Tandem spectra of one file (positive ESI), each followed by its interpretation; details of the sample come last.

Spectrum(SpectrumId="F1", Pepmass=114.0917, Charge="1+", CollisionEnergy=35, x=[68.0502,69.0706,70.0659,72.0816,76.0271,79.0549,96.0813,97.0653,114.0918], h=[11,55,27,9,8,78,72,19,999], annotation=["C4H6N+ (loss of C2H6O)","C5H9+ (loss of CH3NO)","C4H8N+ (loss of C2H4O)","C4H10N+ (loss of C2H2O)","","C6H7+ (loss of H2O + NH3)","C6H10N+ (loss of H2O)","C6H9O+ (loss of NH3)","C6H12NO+ precursor"])
-> Composition C6H12NO+; not identified further. Observed at 414 s.

Spectrum(SpectrumId="F2", Pepmass=336.3262, Charge="1+", CollisionEnergy=35, x=[55.0551,57.0708,67.0550,69.0707,70.0660,81.0706,83.0863,84.0816,93.0706,95.0862,97.1018,107.0862,109.1017,111.1173,114.0920,119.0860,121.1017,123.1171,133.1016,135.1170,137.1329,147.1172,149.1327,202.9777,301.2891,304.8705,319.3000,336.3262], h=[256,213,329,541,145,651,573,171,181,999,496,165,711,189,174,156,283,398,159,269,217,196,149,167,361,159,696,235], annotation=["C4H7+","C4H9+","C5H7+","C5H9+","C4H8N+","C6H9+","C6H11+","C5H10N+","C7H9+","C7H11+","C7H13+","C8H11+","C8H13+","C8H15+","C6H12NO+","C9H11+","C9H13+","C9H15+","C10H13+","C10H15+","C10H17+","C11H15+","C11H17+","","","","C22H39O+ (loss of NH3)","C22H42NO+ precursor"])
-> Likely formula C22H41NO ([M+H]+, ion C22H42NO+). Observed at 415 s.

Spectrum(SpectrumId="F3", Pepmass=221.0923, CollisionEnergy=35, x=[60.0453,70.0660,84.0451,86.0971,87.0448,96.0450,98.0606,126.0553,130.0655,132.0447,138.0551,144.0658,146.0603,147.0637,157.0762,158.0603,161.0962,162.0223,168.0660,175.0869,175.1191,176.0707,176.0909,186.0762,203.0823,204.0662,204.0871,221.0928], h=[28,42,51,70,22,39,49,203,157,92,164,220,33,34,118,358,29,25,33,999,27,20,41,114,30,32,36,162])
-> No annotation. Observed at 415 s.

Spectrum(SpectrumId="F4", Pepmass=244.1294, Charge="1+", CollisionEnergy=35, x=[70.0659,72.0816,84.0451,84.0816,110.0718,111.0752,112.0510,115.0870,130.0502,147.0767,156.0771,225.0982,227.1029,244.1296], h=[999,127,54,21,178,21,126,28,238,521,129,40,86,373], annotation=["C4H8N+","C4H10N+","C4H6NO+","","C5H8N3+","","C4H6N3O+","","C5H8NO3+","C5H11N2O3+ (loss of C5H7NO)","C6H10N3O2+ (loss of C4H8O2)","","C10H15N2O4+ (loss of NH3)","C10H18N3O4+ precursor"])
-> Composition C10H18N3O4+; not identified further. Likely class: Carboxylic acids and derivatives. Observed at 415 s.

Spectrum(SpectrumId="F5", Pepmass=258.1103, Charge="1+", CollisionEnergy=35, x=[60.0817,70.0659,84.0451,86.0971,104.1075,115.0869,125.0002,184.0736,213.1237,223.1081,258.1103], h=[28,32,42,87,999,32,151,132,21,20,182], annotation=["C3H10N+","","","C5H12N+","C5H14NO+","","C2H6O4P+","C5H15NO4P+ (loss of C3H6O2)","","","C8H21NO6P+ precursor"])
-> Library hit: Glycero-3-phosphocholine; C8H21NO6P; [M]+; P(=O)(O)(OCC[N+](C)(C)C)OCC(O)CO. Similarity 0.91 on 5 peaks. Observed at 416 s.

Spectrum(SpectrumId="F6", Pepmass=301.1509, Charge="1+", CollisionEnergy=35, x=[70.0659,72.0816,84.0451,84.0815,98.0606,101.0715,110.0717,115.0872,116.0713,121.0653,126.0916,127.0870,130.0502,133.0611,141.1026,143.1182,147.0769,154.0869,155.0817,169.0615,186.0881,187.0717,197.0926,225.0988,244.1298,282.1339,283.1375,301.1523], h=[999,98,148,174,63,78,88,105,57,179,230,831,129,133,74,67,150,248,464,71,71,94,67,66,200,84,67,97], annotation=["C4H8N+","C4H10N+","C4H6NO+","C5H10N+","C5H8NO+","C4H9N2O+","C5H8N3+","C5H11N2O+","C5H10NO2+","C8H9O+","C7H12NO+","C6H11N2O+","C5H8NO3+","C4H9N2O3+","C7H13N2O+","C7H15N2O+","C5H11N2O3+","C8H12NO2+","C7H11N2O2+","C7H9N2O3+","C7H12N3O3+","C7H11N2O4+","C9H13N2O3+","C9H13N4O3+ (loss of C3H8O2)","C10H18N3O4+ (loss of C2H3NO)","","","C12H21N4O5+ precursor"])
-> Likely formula C12H20N4O5 ([M+H]+, ion C12H21N4O5+). Observed at 416 s.
Structure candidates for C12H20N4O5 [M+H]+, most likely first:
  Gly-Pro-Gln, NCC(=O)N1CCCC1C(=O)NC(CCC(N)=O)C(=O)O, p=30%
  none of these, p=70%

Spectrum(SpectrumId="F7", Pepmass=194.0849, Charge="1+", CollisionEnergy=35, x=[56.0503,59.0500,70.0659,71.0738,72.0816,73.0849,87.0447,123.0114,135.0442,141.0220,147.0804,148.0760,149.0236,163.0391,194.0849], h=[15,23,14,46,532,13,14,268,17,12,43,53,12,36,999], annotation=["","C3H7O+","","","C4H10N+","","","C3H7O3S+ (loss of C4H9N)","","","","","","","C7H16NO3S+ precursor"])
-> Composition C7H16NO3S+; not identified further. This ion alone may not settle the call. Observed at 416 s.

Spectrum(SpectrumId="F8", Pepmass=205.0974, Charge="1+", CollisionEnergy=35, x=[118.0655,132.0811,144.0810,146.0603,147.0636,149.0238,159.0920,170.0603,188.0709,189.0743], h=[72,51,131,731,34,21,91,50,999,70], annotation=["C8H8N+ (loss of C3H5NO2)","C9H10N+ (loss of C2H3NO2)","C10H10N+ (loss of CH3NO2)","C9H8NO+ (loss of C2H5NO)","","","C10H11N2+ (loss of CH2O2)","C11H8NO+ (loss of H2O + NH3)","C11H10NO2+ (loss of NH3)",""])
-> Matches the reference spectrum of Tryptophan. Formula C11H12N2O2, ion [M+H]+, structure NC(Cc1c[nH]c2ccccc12)C(=O)O. The isomer O=C(O)CNCc1c[nH]c2ccccc12 fits about as well. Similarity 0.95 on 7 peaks. Observed at 417 s.

Spectrum(SpectrumId="F9", Pepmass=239.1391, Charge="1+", CollisionEnergy=35, x=[56.0504,70.0658,89.0603,110.0604,136.1123,148.1123,164.1072,165.1389,166.1230,170.1283,176.1071,193.1338,194.1177,194.1372,212.1286,221.1287,239.1392], h=[90,28,37,31,32,83,72,171,101,20,122,999,33,38,168,196,546], annotation=["C3H6N+","","","","","C10H14N+ (loss of C2H5NO3)","C10H14NO+ (loss of C2H5NO2)","C10H17N2+ (loss of C2H2O3)","C10H16NO+ (loss of C2H3NO2)","","C11H14NO+ (loss of CH5NO2)","C11H17N2O+ (loss of CH2O2)","","","C11H18NO3+ (loss of HCN)","C12H17N2O2+ (loss of H2O)","C12H19N2O3+ precursor"])
-> Composition C12H19N2O3+; not identified further. Likely class: Carboxylic acids and derivatives. Observed at 418 s.

Spectrum(SpectrumId="F10", Pepmass=180.1595, Charge="1+", CollisionEnergy=35, x=[52.9657,52.9957,53.0093,54.9777,55.0551,57.0398,57.0708,70.0659,82.0454,84.0813,86.0971,89.0603,91.8960,97.0290,101.0969,107.0706,136.0867,163.1331,175.1194], h=[142,168,147,179,240,170,312,278,134,308,417,961,133,292,333,999,178,626,542], annotation=["","","","","C4H7+","","C4H9+","C4H8N+","","C5H10N+ (loss of C3H12O3)","C5H12N+ (loss of C3H10O3)","C4H9O2+ (loss of C4H13NO)","","","C6H13O+ (loss of C2H9NO2)","C4H11O3+ (loss of C4H11N)","","C8H19O3+ (loss of NH3)",""])
-> Composition C8H22NO3+; not identified further. Observed at 418 s.

Spectrum(SpectrumId="F11", Pepmass=304.1504, Charge="1+", CollisionEnergy=35, x=[70.0659,72.0815,81.0706,84.0451,84.0814,86.0970,95.0861,99.0558,109.1018,113.0601,118.0868,121.1016,127.0506,130.0502,132.1021,135.1171,141.0659,143.1181,145.0609,149.1326,159.0766,171.1130,173.0557,187.0715,189.1236,240.1345,258.0222,286.0174], h=[117,410,108,125,87,423,144,100,82,558,215,192,181,72,264,143,119,285,93,75,999,79,111,291,72,125,477,86], annotation=["C4H8N+","C4H10N+","C6H9+","C4H6NO+","C5H10N+","C5H12N+","C7H11+","C4H7N2O+","C8H13+","C6H9O2+","C5H12NO2+","C9H13+","C5H7N2O2+","C5H8NO3+","C6H14NO2+","C10H15+","C6H9N2O2+","C7H15N2O+","C5H9N2O3+","C11H17+","C6H11N2O3+","C8H15N2O2+","C6H9N2O4+","C7H11N2O4+","C8H17N2O3+","C11H18N3O3+ (loss of CH2O2 + H2O)","",""])
-> Likely formula C12H21N3O6 ([M+H]+, ion C12H22N3O6+). Observed at 418 s.

Spectrum(SpectrumId="F12", Pepmass=148.0605, Charge="1+", CollisionEnergy=35, x=[51.0736,54.0094,55.0153,55.0457,71.0732,74.0244,82.9909,84.0450,84.0815,85.0480,102.0555,120.0815,121.0287,130.0502,130.0864,132.0780,140.1823,148.0604], h=[28,25,29,25,33,999,27,885,52,28,280,55,99,224,84,32,29,58], annotation=["","","","","","C2H4NO2+ (loss of C3H6O2)","","C4H6NO+ (loss of CH2O2 + H2O)","","","C4H8NO2+ (loss of CH2O2)","","","C5H8NO3+ (loss of H2O)","","","","C5H10NO4+ precursor"])
-> Likely formula C5H9NO4 ([M+H]+, ion C5H10NO4+). Likely class: Carboxylic acids and derivatives. Observed at 418 s.
Structure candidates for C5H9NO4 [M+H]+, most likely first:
  threo-beta-Methylaspartic acid, CC(C(=O)O)C(N)C(=O)O, p=46%
  5-Hydroxy-4-oxo-norvaline, NC(CC(=O)CO)C(=O)O, p=22%
  2-amino-4-hydroxy-3-oxopentanoic acid, CC(O)C(=O)C(N)C(=O)O, p=11%
  COC(=O)CC(N)C(=O)O, p=10%
  none of these, p=11%

Spectrum(SpectrumId="F13", Pepmass=130.0864, Charge="1+", CollisionEnergy=35, x=[60.0452,74.0244,74.0972,84.0451,84.0814,85.0848,88.0763,88.1127,130.0865], h=[24,113,27,236,999,28,25,145,357], annotation=["","C2H4NO2+ (loss of C4H8)","","C4H6NO+ (loss of C2H6O)","C5H10N+ (loss of CH2O2)","","","","C6H12NO2+ precursor"])
-> Composition C6H12NO2+; not identified further. May be an in-source fragment. Observed at 419 s.

Spectrum(SpectrumId="F14", Pepmass=162.1126, Charge="1+", CollisionEnergy=35, x=[55.0551,57.0707,60.0452,60.0816,63.9355,70.0659,74.0608,85.0291,89.0603,98.0606,99.0445,101.0965,102.0555,102.0919,103.0395,107.0710,116.0710,120.0658,120.0811,126.0553,133.0288,141.8522,144.0656,162.1127], h=[24,51,45,105,6,18,16,45,76,12,7,10,11,49,207,12,43,10,12,6,13,6,8,999], annotation=["C4H7+","C4H9+","C2H6NO+","C3H10N+","","C4H8N+ (loss of C3H8O3)","C3H8NO+ (loss of C4H8O2)","C4H5O2+ (loss of C3H11NO)","C4H9O2+ (loss of C3H7NO)","C5H8NO+ (loss of C2H8O2)","","C6H13O+ (loss of CH3NO2)","C4H8NO2+ (loss of C3H8O)","C5H12NO+ (loss of C2H4O2)","C4H7O3+ (loss of C3H9N)","C4H11O3+ (loss of C3H5N)","C5H10NO2+ (loss of C2H6O)","C4H10NO3+ (loss of C3H6)","","","","","","C7H16NO3+ precursor"])
-> Composition C7H16NO3+; not identified further. Observed at 419 s.

Spectrum(SpectrumId="F15", Pepmass=219.0766, Charge="1+", CollisionEnergy=35, x=[63.9443,72.0816,84.0450,84.0814,90.0556,95.0495,95.0608,102.0554,113.0601,120.0447,130.0500,131.0607,136.0759,141.0003,145.0762,146.0602,147.0558,148.0608,156.0658,156.1019,157.0763,163.0868,173.0714,191.8316,201.0875,202.0703,205.9027,219.0768], h=[23,44,161,87,134,38,28,30,47,25,85,455,29,25,238,999,73,44,70,32,33,25,67,25,73,41,48,559], annotation=["","","C4H6NO+","","","","","","","","C5H8NO3+ (loss of C6H3N)","C8H7N2+ (loss of C3H4O3)","","","C9H9N2+ (loss of C2H2O3)","C9H8NO+ (loss of C2H3NO2)","C8H7N2O+ (loss of C3H4O2)","","","","","","C10H9N2O+ (loss of CH2O2)","","","","","C11H11N2O3+ precursor"])
-> Likely formula C11H10N2O3 ([M+H]+, ion C11H11N2O3+). Observed at 419 s.
Structure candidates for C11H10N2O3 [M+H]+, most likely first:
  2-amino-3-(2-oxoindol-3-yl)propanoic acid, NC(CC1=c2ccccc2=NC1=O)C(=O)O, p=7%
  3-(5-hydroxy-1H-indol-3-yl)-2-iminopropanoic acid, N=C(Cc1c[nH]c2ccc(O)cc12)C(=O)O, p=4%
  none of these, p=89%

Spectrum(SpectrumId="F16", Pepmass=243.1090, Charge="1+", CollisionEnergy=35, x=[57.0707,60.0452,70.0659,72.0815,83.0610,84.0450,84.0814,86.0971,110.0717,112.0509,130.0501,132.0658,138.0663,139.0504,147.0766,152.0822,156.0770,166.0616,167.0929,179.0931,195.0882,197.1030,208.0719,209.0558,225.0983,226.0830,227.1029,243.1092], h=[37,84,681,117,35,70,45,58,999,999,167,39,33,40,390,55,804,31,55,41,34,76,57,192,279,58,66,206], annotation=["","C2H6NO+","C4H8N+","C4H10N+","","C4H6NO+","C5H10N+","C5H12N+","C5H8N3+","C4H6N3O+","C5H8NO3+","","","","C5H11N2O3+ (loss of C4H4N2O)","C7H10N3O+ (loss of C2H5NO3)","C6H10N3O2+ (loss of C3H5NO2)","","C7H11N4O+ (loss of C2H4O3)","C8H11N4O+ (loss of CH2O2 + H2O)","","","C9H10N3O3+ (loss of H2O + NH3)","","C9H13N4O3+ (loss of H2O)","C9H12N3O4+ (loss of NH3)","","C9H15N4O4+ precursor"])
-> Composition C9H15N4O4+; not identified further. Observed at 419 s.

Spectrum(SpectrumId="F17", Pepmass=446.2433, Charge="1+", CollisionEnergy=35, x=[70.0659,84.0814,101.1078,104.0533,129.1026,130.0688,130.0865,141.1024,147.1129,175.0901,203.0852,209.1287,226.1552,227.1393,244.1658,245.1694,315.2032,446.2436], h=[316,161,49,80,223,103,104,30,276,136,37,33,179,24,999,54,68,209], annotation=["C4H8N+","C5H10N+","C5H13N2+","C4H10NS+","C6H13N2O+","C6H12NS+","C6H12NO2+","","C6H15N2O2+","C7H15N2OS+","","","C11H20N3O2+","","C11H22N3O3+","","C14H27N4O4+","C19H36N5O5S+ precursor"])
-> Likely formula C19H35N5O5S ([M+H]+, ion C19H36N5O5S+). Observed at 421 s.
Structure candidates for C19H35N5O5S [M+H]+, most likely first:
  CSCCC(N)C(=O)NC(C)C(=O)N1CCCC1C(=O)NC(CCCCN)C(=O)O (in silico), p=23%
  none of these, p=77%

Spectrum(SpectrumId="F18", Pepmass=150.0584, Charge="1+", CollisionEnergy=35, x=[54.0349,56.0503,61.0115,62.0638,63.9994,64.0448,74.0244,74.0608,75.0212,75.0278,76.0286,83.9376,84.0452,85.0288,85.0484,87.0269,93.0338,102.0555,103.0587,104.0534,110.0162,121.0289,122.0320,123.0923,125.8588,131.0534,133.0321,150.0586], h=[23,748,295,21,28,24,347,71,26,150,31,24,62,29,92,95,24,311,42,999,21,148,30,29,23,25,852,128], annotation=["","C3H6N+ (loss of C2H6O2S)","C2H5S+ (loss of C3H7NO2)","","","","C2H4NO2+ (loss of C3H8S)","C3H8NO+ (loss of C2H4OS)","","","","","C4H6NO+ (loss of CH6OS)","C4H5O2+ (loss of CH7NS)","","C4H7S+ (loss of CH5NO2)","","C4H8NO2+ (loss of CH4S)","","C4H10NS+ (loss of CH2O2)","","","","","","","C5H9O2S+ (loss of NH3)","C5H12NO2S+ precursor"])
-> Level 2: Methionine | C5H11NO2S | [M+H]+ | CSCCC(N)C(=O)O. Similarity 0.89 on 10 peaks. Observed at 421 s.

Spectrum(SpectrumId="F19", Pepmass=247.1289, Charge="1+", CollisionEnergy=35, x=[55.0551,69.0707,70.0659,71.0693,72.0816,74.0609,84.0450,84.0814,86.0971,102.0556,110.0718,112.0510,114.0552,116.0710,118.0865,129.1025,130.0500,132.1022,147.0769,147.1129,148.0605,183.1133,184.0972,201.1236,225.0431,229.1185,230.1135,247.1288], h=[26,26,71,28,297,30,60,76,999,26,31,31,28,31,52,32,79,31,28,37,84,95,28,41,61,52,40,64], annotation=["C4H7+","C5H9+","C4H8N+","","C4H10N+","","C4H6NO+","C5H10N+","C5H12N+","C4H8NO2+","","","","C5H10NO2+","C5H12NO2+","C6H13N2O+","C5H8NO3+","","C5H11N2O3+","C6H15N2O2+","C5H10NO4+ (loss of C5H9NO)","","","C9H17N2O3+ (loss of CH2O2)","","C10H17N2O4+ (loss of H2O)","","C10H19N2O5+ precursor"])
-> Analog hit: Leu-Glu | CC(C)CC(N)C(=O)NC(CCC(=O)O)C(=O)O | [M+H]+ | delta -14.0157 | -CH2. 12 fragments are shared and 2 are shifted. Ion C10H19N2O5+, neutral C10H18N2O5. The formula is firmer than the structure. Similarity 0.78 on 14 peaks. Observed at 421 s.

Spectrum(SpectrumId="F20", Pepmass=338.3417, Charge="1+", CollisionEnergy=35, x=[55.0551,57.0707,67.0550,69.0707,71.0863,81.0706,83.0862,85.1019,93.0705,95.0861,97.0654,97.1018,100.0762,107.0861,109.1016,111.0809,111.1173,114.0918,121.1016,123.1172,125.0965,128.1074,135.1171,149.1327,163.1484,303.3048,321.3155,338.3419], h=[347,621,184,902,497,503,999,235,214,581,290,953,313,227,363,297,411,386,415,244,225,222,526,355,287,453,379,905], annotation=["C4H7+","C4H9+","C5H7+","C5H9+","C5H11+","C6H9+","C6H11+","C6H13+","C7H9+","C7H11+","C6H9O+","C7H13+","C5H10NO+","C8H11+","C8H13+","C7H11O+","C8H15+","C6H12NO+","C9H13+","C9H15+","C8H13O+","C7H14NO+","C10H15+","C11H17+","C12H19+","","C22H41O+ (loss of NH3)","C22H44NO+ precursor"])
-> Composition C22H44NO+; not identified further. Likely class: Fatty Acyls. May be an in-source fragment. Observed at 422 s.

Spectrum(SpectrumId="F21", Pepmass=331.2339, Charge="1+", CollisionEnergy=35, x=[52.8938,70.0659,72.0816,79.0966,84.0815,86.0972,107.1203,127.0868,129.1025,130.0501,130.0866,144.9370,147.1130,149.8783,157.1337,172.1083,185.1287,206.1284,216.0978,217.0818,218.1504,223.0638,225.0435,244.1348,260.1972,299.0617,304.8672,331.2341], h=[65,406,106,67,441,525,67,167,999,70,340,60,626,91,386,83,120,70,75,77,289,187,138,144,92,73,174,418], annotation=["","C4H8N+","C4H10N+","","C5H10N+","C5H12N+","","","C6H13N2O+","C5H8NO3+","C6H12NO2+","","C6H15N2O2+","","C8H17N2O+","","C9H17N2O2+","","","","C9H20N3O3+","","","","C12H26N3O3+ (loss of C3H5NO)","","","C15H31N4O4+ precursor"])
-> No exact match. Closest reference: isoleucylisoleucyllysine, CCC(C)C(N)C(=O)NC(C(=O)NC(CCCCN)C(=O)O)C(C)CC ([M+H]+ 373.2809), shifted by -42.0470 (-C3H6). 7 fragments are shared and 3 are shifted. Formula C15H30N4O4, [M+H]+. The formula is firmer than the structure. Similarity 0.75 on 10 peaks. Observed at 422 s.

Spectrum(SpectrumId="F22", Pepmass=234.1088, Charge="1+", CollisionEnergy=35, x=[52.9437,57.0565,60.0452,66.8910,70.0658,72.0816,74.0158,74.0607,75.9689,84.0451,99.0558,110.0717,117.0661,118.0867,130.0502,130.0863,133.0609,144.0685,144.9931,147.0759,159.0770,161.0708,170.0816,171.0764,198.0648,198.0757,216.0981,217.0820], h=[230,234,782,302,999,509,240,935,280,536,320,367,253,347,512,278,943,619,646,282,270,485,247,247,232,222,566,547], annotation=["","","C2H6NO+","","C4H8N+","C4H10N+","","C3H8NO+","","C4H6NO+","C4H7N2O+","C5H8N3+","C4H9N2O2+","C5H12NO2+","C5H8NO3+","C6H12NO2+","C4H9N2O3+","","","","C6H11N2O3+ (loss of C2H5NO2)","","","C7H11N2O3+ (loss of CH5NO2)","C8H10N2O4+•","","C8H14N3O4+ (loss of H2O)","C8H13N2O5+ (loss of NH3)"])
-> Likely formula C8H15N3O5 ([M+H]+, ion C8H16N3O5+). Observed at 423 s.
Structure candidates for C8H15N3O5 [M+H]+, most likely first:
  Thr-Asn, CC(O)C(N)C(=O)NC(CC(N)=O)C(=O)O, p=6%
  Thr-Gly-Gly, CC(O)C(N)C(=O)NCC(=O)NCC(=O)O, p=3%
  Ser-Gln, NC(=O)CCC(NC(=O)C(N)CO)C(=O)O, p=3%
  none of these, p=88%

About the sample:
Species: Bacteroides thetaiotaomicron
Acquired on: Thermo Q-Exactive HF
Preparation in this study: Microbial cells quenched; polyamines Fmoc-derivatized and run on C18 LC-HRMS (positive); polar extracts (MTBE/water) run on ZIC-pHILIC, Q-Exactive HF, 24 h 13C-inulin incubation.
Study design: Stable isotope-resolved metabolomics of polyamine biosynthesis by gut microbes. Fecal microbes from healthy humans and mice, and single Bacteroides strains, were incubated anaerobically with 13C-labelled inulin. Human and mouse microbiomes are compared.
Strain: ATCC 29148
Material: microbial cells
Time: 24 h
Method: HILIC-HRMS
Treatment: 13C-labelled inulin tracer
Title: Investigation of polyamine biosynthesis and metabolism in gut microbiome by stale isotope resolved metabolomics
